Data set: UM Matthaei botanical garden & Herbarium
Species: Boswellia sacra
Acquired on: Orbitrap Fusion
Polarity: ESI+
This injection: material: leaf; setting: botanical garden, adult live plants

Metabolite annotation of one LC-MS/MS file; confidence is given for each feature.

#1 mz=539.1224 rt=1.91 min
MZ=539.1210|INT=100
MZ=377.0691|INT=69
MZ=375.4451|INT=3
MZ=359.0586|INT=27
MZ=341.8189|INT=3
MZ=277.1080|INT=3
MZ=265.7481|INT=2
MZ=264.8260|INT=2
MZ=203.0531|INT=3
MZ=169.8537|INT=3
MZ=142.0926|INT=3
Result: C18H28NaO17+; most likely C18H28O17 as [M+Na]+. No structure assigned. Confidence 0.95.
Peak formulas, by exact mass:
- 539.1210 C18H28NaO17+ (precursor)
- 377.0691 C12H18NaO12+
- 359.0586 C12H16NaO11+
- 277.1080 C15H17O5+
- 203.0531 C6H12NaO6+
Structure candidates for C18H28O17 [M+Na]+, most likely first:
- O=C(O)CC(O)(CC(=O)OCC1(OC2OC(CO)C(O)C(O)C2O)OC(CO)C(O)C1O)C(=O)O (0.16)
- O=C(O)CC(O)(CC(=O)OCC1OC(OC2(CO)OC(CO)C(O)C2O)C(O)C(O)C1O)C(=O)O (0.14)
- O=C(O)CC(O)(CC(=O)OC1C(O)C(CO)OC1(CO)OC1OC(CO)C(O)C(O)C1O)C(=O)O (0.04)
- O=C(O)CC(O)(CC(=O)OC1C(OC2C(CO)OC(O)C(O)C2O)OC(CO)C(O)C1O)C(=O)O (0.04)
- something else (0.62)

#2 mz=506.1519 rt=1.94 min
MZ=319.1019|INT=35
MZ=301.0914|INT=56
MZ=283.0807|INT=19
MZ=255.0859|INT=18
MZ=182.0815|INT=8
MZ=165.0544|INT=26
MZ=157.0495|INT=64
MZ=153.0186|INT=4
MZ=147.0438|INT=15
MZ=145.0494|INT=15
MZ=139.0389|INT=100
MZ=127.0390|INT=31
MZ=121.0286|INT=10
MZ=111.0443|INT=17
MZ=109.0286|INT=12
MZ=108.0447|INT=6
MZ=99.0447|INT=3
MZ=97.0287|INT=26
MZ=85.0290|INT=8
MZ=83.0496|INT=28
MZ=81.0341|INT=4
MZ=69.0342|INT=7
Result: C20H28NO14+; most likely C20H24O14 as [M+NH4]+. No structure assigned. Confidence 0.99.
Peak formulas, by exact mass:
- 319.1019 C13H19O9+
- 301.0914 C13H17O8+
- 283.0807 C13H15O7+
- 255.0859 C12H15O6+
- 182.0815 C9H12NO3+
- 165.0544 C9H9O3+
- 157.0495 C7H9O4+
- 147.0438 C9H7O2+
- 145.0494 C6H9O4+
- 139.0389 C7H7O3+
- 121.0286 C7H5O2+
- 111.0443 C6H7O2+
- 109.0286 C6H5O2+
- 97.0287 C5H5O2+
- 85.0290 C4H5O2+
- 83.0496 C5H7O+
- 69.0342 C4H5O+

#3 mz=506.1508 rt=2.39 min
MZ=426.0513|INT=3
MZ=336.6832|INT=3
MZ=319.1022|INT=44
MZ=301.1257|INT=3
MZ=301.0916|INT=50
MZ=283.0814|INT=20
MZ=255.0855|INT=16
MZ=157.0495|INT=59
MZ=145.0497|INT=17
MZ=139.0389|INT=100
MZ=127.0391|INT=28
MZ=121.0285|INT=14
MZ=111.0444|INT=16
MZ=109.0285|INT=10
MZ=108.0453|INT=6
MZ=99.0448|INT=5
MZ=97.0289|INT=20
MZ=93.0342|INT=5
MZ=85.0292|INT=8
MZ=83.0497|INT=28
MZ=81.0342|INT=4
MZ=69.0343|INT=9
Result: The ion is C20H28NO14+. Confidence 1.00.
Peak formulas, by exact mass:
- 319.1022 C13H19O9+
- 301.0916 C13H17O8+
- 283.0814 C13H15O7+
- 255.0855 C12H15O6+
- 157.0495 C7H9O4+
- 145.0497 C6H9O4+
- 139.0389 C7H7O3+
- 121.0285 C7H5O2+
- 111.0444 C6H7O2+
- 109.0285 C6H5O2+
- 99.0448 C5H7O2+
- 97.0289 C5H5O2+
- 93.0342 C6H5O+
- 85.0292 C4H5O2+
- 83.0497 C5H7O+
- 81.0342 C5H5O+
- 69.0343 C4H5O+

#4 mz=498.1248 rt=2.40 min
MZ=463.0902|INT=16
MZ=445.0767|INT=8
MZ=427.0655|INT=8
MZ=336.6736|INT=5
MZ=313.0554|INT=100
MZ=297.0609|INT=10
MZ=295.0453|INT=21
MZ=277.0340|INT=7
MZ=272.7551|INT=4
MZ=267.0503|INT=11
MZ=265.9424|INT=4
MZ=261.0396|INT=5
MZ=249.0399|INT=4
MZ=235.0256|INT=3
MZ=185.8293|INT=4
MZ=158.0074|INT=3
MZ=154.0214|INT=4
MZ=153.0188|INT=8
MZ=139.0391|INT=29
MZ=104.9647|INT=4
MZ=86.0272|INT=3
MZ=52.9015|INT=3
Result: C21H24NO13+; most likely C21H20O13 as [M+NH4]+. No structure assigned. Class: Flavonoids. Confidence 0.97.
Peak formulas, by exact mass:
- 463.0902 C21H19O12+ (H2O + NH3 lost)
- 445.0767 C21H17O11+ (2 H2O + NH3 lost)
- 427.0655 C21H15O10+ (H9NO3 lost)
- 313.0554 C13H13O9+
- 297.0609 C13H13O8+
- 295.0453 C13H11O8+
- 277.0340 C13H9O7+
- 267.0503 C12H11O7+
- 261.0396 C13H9O6+
- 249.0399 C12H9O6+
- 153.0188 C7H5O4+
- 139.0391 C7H7O3+
Structure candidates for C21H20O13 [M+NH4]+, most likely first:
- O=C1OC(C(O)CO)C2(O)Oc3cc(O)c4c(c3C12O)OC(c1cc(O)c(O)c(O)c1)C(O)C4 (0.49)
- O=C1OC(C(O)COc2c(O)cc(O)c3c2OC(c2cc(O)c(O)c(O)c2)C(O)C3)C(O)=C1O (0.09)
- something else (0.42)

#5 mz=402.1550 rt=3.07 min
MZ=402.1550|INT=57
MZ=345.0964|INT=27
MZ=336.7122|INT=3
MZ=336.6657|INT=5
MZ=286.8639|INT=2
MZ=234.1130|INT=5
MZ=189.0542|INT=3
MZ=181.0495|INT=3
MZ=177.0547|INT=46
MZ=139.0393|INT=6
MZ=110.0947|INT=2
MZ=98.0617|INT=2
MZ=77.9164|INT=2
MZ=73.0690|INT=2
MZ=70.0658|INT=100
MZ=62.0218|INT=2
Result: Tentative composition C21H24NO7+. Confidence 0.65.
Peak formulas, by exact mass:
- 402.1550 C21H24NO7+ (precursor)
- 345.0964 C18H17O7+ (C3H7N lost)
- 234.1130 C13H16NO3+
- 177.0547 C10H9O3+
- 139.0393 C7H7O3+
- 70.0658 C4H8N+

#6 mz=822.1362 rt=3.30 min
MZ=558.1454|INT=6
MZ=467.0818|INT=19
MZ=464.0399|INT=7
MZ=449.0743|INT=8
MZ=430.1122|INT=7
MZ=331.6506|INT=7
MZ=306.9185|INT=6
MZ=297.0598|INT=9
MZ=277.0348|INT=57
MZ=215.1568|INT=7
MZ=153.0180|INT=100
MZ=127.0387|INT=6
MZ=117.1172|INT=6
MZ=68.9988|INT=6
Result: C34H32NO23+; most likely C34H28O23 as [M+NH4]+. No structure assigned. Confidence 0.95.
Peak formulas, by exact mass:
- 467.0818 C20H19O13+
- 464.0399 C8H18NO21+
- 430.1122 C21H20NO9+
- 297.0598 C13H13O8+
- 277.0348 C13H9O7+
- 153.0180 C7H5O4+

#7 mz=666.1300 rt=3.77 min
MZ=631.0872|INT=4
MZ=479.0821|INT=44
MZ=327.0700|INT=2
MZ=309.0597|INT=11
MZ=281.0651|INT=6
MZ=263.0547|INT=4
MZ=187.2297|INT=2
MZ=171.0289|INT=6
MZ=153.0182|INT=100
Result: The ion is C28H28NO18+. Confidence 1.00.
Peak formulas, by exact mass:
- 479.0821 C21H19O13+
- 309.0597 C14H13O8+
- 281.0651 C13H13O7+
- 263.0547 C13H11O6+
- 171.0289 C7H7O5+
- 153.0182 C7H5O4+

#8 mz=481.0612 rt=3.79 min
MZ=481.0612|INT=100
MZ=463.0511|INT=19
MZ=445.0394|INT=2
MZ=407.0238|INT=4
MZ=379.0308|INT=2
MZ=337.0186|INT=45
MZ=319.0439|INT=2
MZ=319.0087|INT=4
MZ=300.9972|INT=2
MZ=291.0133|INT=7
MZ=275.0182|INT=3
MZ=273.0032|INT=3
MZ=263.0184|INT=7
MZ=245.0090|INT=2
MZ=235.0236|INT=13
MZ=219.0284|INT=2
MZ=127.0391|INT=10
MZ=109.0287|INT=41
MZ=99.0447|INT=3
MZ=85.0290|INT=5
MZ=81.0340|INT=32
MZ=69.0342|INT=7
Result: The ion is C20H17O14+. Confidence 0.96.
Peak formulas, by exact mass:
- 481.0612 C20H17O14+ (precursor)
- 463.0511 C20H15O13+ (H2O lost)
- 445.0394 C20H13O12+ (2 H2O lost)
- 407.0238 C17H11O12+ (C3H6O2 lost)
- 379.0308 C16H11O11+
- 337.0186 C14H9O10+
- 319.0439 C15H11O8+
- 291.0133 C13H7O8+
- 275.0182 C13H7O7+
- 263.0184 C12H7O7+
- 235.0236 C11H7O6+
- 219.0284 C11H7O5+
- 109.0287 C6H5O2+
- 99.0447 C5H7O2+
- 85.0290 C4H5O2+
- 81.0340 C5H5O+
- 69.0342 C4H5O+

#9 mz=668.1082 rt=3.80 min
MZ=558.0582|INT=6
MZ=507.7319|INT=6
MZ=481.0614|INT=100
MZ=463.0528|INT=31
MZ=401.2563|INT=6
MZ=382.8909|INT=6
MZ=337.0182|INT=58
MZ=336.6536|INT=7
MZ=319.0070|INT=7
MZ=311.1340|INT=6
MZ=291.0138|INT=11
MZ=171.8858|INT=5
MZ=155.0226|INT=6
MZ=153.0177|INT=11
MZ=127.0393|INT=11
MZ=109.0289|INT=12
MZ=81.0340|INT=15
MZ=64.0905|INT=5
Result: C27H26NO19+; most likely C27H22O19 as [M+NH4]+. No structure assigned. Class: Tannins. Confidence 0.92.
Peak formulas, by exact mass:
- 481.0614 C20H17O14+
- 463.0528 C20H15O13+
- 337.0182 C14H9O10+
- 291.0138 C13H7O8+
- 153.0177 C7H5O4+
- 109.0289 C6H5O2+
- 81.0340 C5H5O+

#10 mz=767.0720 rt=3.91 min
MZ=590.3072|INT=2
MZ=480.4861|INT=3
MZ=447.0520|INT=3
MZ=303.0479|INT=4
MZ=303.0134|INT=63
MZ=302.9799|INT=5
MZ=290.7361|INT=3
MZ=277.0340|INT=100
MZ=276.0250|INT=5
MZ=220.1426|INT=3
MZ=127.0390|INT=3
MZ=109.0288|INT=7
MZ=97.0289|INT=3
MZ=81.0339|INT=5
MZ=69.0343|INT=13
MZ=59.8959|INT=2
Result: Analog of Pedunculagin (O=CC1OC(=O)c2cc(O)c(O)c(O)c2-c2c(cc(O)c(O)c2O)C(=O)OC1C1OC(=O)c2cc(O)c(O)c(O)c2-c2c(cc(O)c(O)c2O)C(=O)OCC1O); mass difference -18.0106, -H2O. That gives C34H23O21+. The link is tentative.
Peak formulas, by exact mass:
- 277.0340 C13H9O7+
- 109.0288 C6H5O2+
- 81.0339 C5H5O+
- 69.0343 C4H5O+

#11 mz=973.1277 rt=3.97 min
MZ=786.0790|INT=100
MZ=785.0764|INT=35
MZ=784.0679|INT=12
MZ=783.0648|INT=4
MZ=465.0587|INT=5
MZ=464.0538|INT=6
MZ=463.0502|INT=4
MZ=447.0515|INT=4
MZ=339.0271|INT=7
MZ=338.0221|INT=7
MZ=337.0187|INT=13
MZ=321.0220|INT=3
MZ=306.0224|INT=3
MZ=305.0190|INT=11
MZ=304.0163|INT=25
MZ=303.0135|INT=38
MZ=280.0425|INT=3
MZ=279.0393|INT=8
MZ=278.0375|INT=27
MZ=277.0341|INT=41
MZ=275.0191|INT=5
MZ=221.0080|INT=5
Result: Unassigned.

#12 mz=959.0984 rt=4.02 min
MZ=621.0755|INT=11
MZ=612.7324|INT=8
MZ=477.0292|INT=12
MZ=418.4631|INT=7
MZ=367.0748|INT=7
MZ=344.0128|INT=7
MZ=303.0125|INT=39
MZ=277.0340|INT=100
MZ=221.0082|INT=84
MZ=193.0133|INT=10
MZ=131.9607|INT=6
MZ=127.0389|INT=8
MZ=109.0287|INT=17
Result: The ion is C40H31O28+. Confidence 0.96.
Peak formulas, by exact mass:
- 621.0755 C26H21O18+
- 477.0292 C20H13O14+
- 277.0340 C13H9O7+
- 193.0133 C9H5O5+
- 109.0287 C6H5O2+

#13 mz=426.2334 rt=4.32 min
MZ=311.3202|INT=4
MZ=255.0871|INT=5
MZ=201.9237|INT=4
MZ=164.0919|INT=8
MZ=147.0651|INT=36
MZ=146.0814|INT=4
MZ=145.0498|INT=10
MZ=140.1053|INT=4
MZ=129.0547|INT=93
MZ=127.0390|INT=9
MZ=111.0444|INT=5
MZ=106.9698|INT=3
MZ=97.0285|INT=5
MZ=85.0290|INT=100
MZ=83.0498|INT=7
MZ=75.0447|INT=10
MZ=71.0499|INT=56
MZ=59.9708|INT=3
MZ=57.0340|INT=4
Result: C18H36NO10+; most likely C18H32O10 as [M+NH4]+. No structure assigned. Class: Fatty Acyls. Confidence 0.99.
Peak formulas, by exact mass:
- 164.0919 C6H14NO4+
- 147.0651 C6H11O4+
- 145.0498 C6H9O4+
- 129.0547 C6H9O3+
- 111.0444 C6H7O2+
- 97.0285 C5H5O2+
- 85.0290 C4H5O2+
- 83.0498 C5H7O+
- 75.0447 C3H7O2+
- 71.0499 C4H7O+
Structure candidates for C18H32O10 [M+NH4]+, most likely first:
- CCC=CCCOC1OC(COC2OC(C)C(O)C(O)C2O)C(O)C(O)C1O (0.17)
- something else (0.83)

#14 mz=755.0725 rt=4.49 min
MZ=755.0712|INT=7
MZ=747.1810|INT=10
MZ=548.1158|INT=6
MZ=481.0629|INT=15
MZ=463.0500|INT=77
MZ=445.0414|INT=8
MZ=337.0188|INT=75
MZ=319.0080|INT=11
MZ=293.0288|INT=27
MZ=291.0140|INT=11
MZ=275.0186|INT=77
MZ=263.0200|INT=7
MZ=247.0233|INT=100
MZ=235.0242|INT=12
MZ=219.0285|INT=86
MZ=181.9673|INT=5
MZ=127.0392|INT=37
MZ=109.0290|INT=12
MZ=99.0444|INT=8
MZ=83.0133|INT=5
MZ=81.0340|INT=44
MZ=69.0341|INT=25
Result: Formula only (level 4): ion C33H23O21+; adduct uncertain.
Peak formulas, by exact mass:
- 755.0712 C33H23O21+ (precursor)
- 463.0500 C20H15O13+
- 445.0414 C20H13O12+
- 337.0188 C14H9O10+
- 293.0288 C13H9O8+
- 291.0140 C13H7O8+
- 275.0186 C13H7O7+
- 263.0200 C12H7O7+
- 247.0233 C12H7O6+
- 235.0242 C11H7O6+
- 219.0285 C11H7O5+
- 109.0290 C6H5O2+
- 99.0444 C5H7O2+
- 83.0133 C4H3O2+
- 81.0340 C5H5O+
- 69.0341 C4H5O+

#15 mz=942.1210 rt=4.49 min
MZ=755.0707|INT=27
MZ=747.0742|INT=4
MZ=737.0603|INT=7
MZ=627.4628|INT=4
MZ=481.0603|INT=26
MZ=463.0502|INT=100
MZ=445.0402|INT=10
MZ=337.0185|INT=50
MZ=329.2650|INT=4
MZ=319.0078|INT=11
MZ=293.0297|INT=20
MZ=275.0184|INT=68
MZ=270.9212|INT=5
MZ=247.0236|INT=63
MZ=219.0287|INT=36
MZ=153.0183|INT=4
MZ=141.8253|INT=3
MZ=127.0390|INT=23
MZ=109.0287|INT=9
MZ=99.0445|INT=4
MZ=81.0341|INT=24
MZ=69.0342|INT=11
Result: The ion is C40H32NO26+. Class: Tannins. Confidence 0.92.
Peak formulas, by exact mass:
- 755.0707 C33H23O21+
- 737.0603 C33H21O20+
- 481.0603 C20H17O14+
- 463.0502 C20H15O13+
- 445.0402 C20H13O12+
- 337.0185 C14H9O10+
- 293.0297 C13H9O8+
- 275.0184 C13H7O7+
- 247.0236 C12H7O6+
- 219.0287 C11H7O5+
- 153.0183 C7H5O4+
- 109.0287 C6H5O2+
- 81.0341 C5H5O+
- 69.0342 C4H5O+

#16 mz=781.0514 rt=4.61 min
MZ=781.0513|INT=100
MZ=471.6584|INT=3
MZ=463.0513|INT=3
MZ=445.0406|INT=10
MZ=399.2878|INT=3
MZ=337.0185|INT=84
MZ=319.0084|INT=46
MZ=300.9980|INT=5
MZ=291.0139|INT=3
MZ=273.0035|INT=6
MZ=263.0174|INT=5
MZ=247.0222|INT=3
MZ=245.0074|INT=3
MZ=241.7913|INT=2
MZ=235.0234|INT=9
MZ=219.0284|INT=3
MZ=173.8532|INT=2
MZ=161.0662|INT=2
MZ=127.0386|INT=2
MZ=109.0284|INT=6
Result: The ion is C34H21O22+. Class: Tannins. Confidence 0.97.
Peak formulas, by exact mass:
- 781.0513 C34H21O22+ (precursor)
- 445.0406 C20H13O12+
- 337.0185 C14H9O10+
- 235.0234 C11H7O6+
- 109.0284 C6H5O2+

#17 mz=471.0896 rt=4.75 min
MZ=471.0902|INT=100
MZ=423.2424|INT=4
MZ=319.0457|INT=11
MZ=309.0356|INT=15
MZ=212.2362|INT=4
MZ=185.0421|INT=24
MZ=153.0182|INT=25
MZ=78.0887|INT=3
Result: C21H20NaO11+; most likely C21H20O11 as [M+Na]+. No structure assigned. Confidence 0.98.
Peak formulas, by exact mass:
- 471.0902 C21H20NaO11+ (precursor)
- 319.0457 C15H11O8+
- 185.0421 C6H10NaO5+
- 153.0182 C7H5O4+

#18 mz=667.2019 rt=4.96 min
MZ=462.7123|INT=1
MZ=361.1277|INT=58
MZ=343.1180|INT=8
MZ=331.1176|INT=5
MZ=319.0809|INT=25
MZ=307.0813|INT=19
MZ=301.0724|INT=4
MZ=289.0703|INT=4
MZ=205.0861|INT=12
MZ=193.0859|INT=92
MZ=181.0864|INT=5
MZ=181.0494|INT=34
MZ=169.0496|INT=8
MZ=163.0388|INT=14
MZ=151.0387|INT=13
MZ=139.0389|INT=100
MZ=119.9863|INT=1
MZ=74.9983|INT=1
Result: C34H35O14+; most likely C34H34O14 as [M+H]+. No structure assigned. Class: Flavonoids. Confidence 0.98.
Peak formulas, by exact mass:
- 361.1277 C19H21O7+
- 343.1180 C19H19O6+
- 331.1176 C18H19O6+
- 319.0809 C16H15O7+
- 307.0813 C15H15O7+
- 301.0724 C16H13O6+
- 205.0861 C12H13O3+
- 193.0859 C11H13O3+
- 181.0864 C10H13O3+
- 181.0494 C9H9O4+
- 169.0496 C8H9O4+
- 163.0388 C9H7O3+
- 151.0387 C8H7O3+
- 139.0389 C7H7O3+

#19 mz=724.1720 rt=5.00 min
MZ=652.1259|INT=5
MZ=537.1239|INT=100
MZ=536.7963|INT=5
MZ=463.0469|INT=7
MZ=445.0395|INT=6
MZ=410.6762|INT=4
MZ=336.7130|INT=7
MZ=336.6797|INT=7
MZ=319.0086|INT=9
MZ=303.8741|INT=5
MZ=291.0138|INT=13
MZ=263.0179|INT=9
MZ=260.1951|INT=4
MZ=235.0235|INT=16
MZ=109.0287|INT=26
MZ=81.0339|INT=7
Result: C31H34NO19+; most likely C31H30O19 as [M+NH4]+. No structure assigned. Confidence 0.95.
Peak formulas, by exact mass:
- 537.1239 C24H25O14+
- 445.0395 C20H13O12+
- 291.0138 C13H7O8+
- 263.0179 C12H7O7+
- 235.0235 C11H7O6+
- 109.0287 C6H5O2+
- 81.0339 C5H5O+

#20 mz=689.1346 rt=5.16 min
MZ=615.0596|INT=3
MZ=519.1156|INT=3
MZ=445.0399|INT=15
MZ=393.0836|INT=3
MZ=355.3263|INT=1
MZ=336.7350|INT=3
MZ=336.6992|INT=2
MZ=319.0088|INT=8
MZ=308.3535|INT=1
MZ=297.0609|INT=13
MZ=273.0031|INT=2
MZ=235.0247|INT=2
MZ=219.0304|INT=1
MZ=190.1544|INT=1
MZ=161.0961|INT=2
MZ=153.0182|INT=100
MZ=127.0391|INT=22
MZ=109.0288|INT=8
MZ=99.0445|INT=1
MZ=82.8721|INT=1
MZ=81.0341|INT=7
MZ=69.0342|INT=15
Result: C31H29O18+; most likely C31H28O18 as [M+H]+. No structure assigned. Class: Tannins. Confidence 0.93.
Peak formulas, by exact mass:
- 445.0399 C20H13O12+
- 297.0609 C13H13O8+
- 153.0182 C7H5O4+
- 109.0288 C6H5O2+
- 81.0341 C5H5O+
- 69.0342 C4H5O+

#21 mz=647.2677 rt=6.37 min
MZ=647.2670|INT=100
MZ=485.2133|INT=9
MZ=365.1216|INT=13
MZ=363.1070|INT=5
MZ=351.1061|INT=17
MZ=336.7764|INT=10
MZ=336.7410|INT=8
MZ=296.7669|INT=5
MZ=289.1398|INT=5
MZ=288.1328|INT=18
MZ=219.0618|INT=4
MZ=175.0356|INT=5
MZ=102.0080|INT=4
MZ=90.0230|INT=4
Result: C31H44NaO13+; most likely C31H44O13 as [M+Na]+. No structure assigned. Confidence 0.92.
Peak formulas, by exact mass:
- 647.2670 C31H44NaO13+ (precursor)
- 485.2133 C25H34NaO8+
- 365.1216 C16H22NaO8+
- 351.1061 C15H20NaO8+
- 288.1328 C15H21NaO4+•
- 102.0080 C5H3NaO+•

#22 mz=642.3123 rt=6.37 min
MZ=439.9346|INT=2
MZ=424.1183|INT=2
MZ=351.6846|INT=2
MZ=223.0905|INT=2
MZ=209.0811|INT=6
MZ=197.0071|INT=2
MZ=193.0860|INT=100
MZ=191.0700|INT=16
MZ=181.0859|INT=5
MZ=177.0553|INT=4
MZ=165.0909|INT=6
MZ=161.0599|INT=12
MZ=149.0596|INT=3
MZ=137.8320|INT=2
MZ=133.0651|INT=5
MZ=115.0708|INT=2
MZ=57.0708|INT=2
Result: C31H48NO13+; most likely C31H44O13 as [M+NH4]+. No structure assigned. Confidence 0.95.
Peak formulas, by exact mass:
- 209.0811 C11H13O4+
- 193.0860 C11H13O3+
- 191.0700 C11H11O3+
- 181.0859 C10H13O3+
- 165.0909 C10H13O2+
- 161.0599 C10H9O2+
- 133.0651 C9H9O+
